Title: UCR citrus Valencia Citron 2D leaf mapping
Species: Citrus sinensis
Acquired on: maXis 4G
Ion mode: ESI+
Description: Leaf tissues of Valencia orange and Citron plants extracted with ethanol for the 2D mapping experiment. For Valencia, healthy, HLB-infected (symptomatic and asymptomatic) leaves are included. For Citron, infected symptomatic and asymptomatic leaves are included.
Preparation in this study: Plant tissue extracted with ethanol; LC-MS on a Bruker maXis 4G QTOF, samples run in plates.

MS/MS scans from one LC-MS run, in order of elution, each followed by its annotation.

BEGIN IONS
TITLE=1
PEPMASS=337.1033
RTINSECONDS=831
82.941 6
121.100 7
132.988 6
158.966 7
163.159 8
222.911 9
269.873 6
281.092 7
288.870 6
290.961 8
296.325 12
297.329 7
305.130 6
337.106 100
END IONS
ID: Unassigned.

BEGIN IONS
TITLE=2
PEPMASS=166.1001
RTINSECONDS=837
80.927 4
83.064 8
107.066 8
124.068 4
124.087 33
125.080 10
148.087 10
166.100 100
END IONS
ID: Unassigned.

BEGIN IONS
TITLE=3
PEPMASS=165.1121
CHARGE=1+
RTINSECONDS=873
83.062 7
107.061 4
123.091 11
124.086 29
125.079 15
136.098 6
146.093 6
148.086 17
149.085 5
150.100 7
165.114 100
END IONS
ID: Composition C8H13N4+; not identified further. Confidence 1.00.

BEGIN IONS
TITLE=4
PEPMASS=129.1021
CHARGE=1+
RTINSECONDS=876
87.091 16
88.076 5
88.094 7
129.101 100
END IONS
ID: Composition C6H13N2O+; not identified further. Confidence 1.00.

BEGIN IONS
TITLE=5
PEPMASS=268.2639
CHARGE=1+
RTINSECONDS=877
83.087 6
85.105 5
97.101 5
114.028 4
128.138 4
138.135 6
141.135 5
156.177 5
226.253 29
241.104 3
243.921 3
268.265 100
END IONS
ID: Composition C17H34NO+; not identified further. Confidence 0.91.

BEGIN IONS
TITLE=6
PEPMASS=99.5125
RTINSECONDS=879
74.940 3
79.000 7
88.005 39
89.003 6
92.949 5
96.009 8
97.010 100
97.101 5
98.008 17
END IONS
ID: Unknown.

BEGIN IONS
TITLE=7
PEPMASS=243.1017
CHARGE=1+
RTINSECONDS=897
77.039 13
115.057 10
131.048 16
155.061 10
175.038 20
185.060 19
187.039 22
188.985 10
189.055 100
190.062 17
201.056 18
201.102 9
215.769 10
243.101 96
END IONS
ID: Composition C15H15O3+; not identified further. Likely class: Coumarins and derivatives. Confidence 0.98.
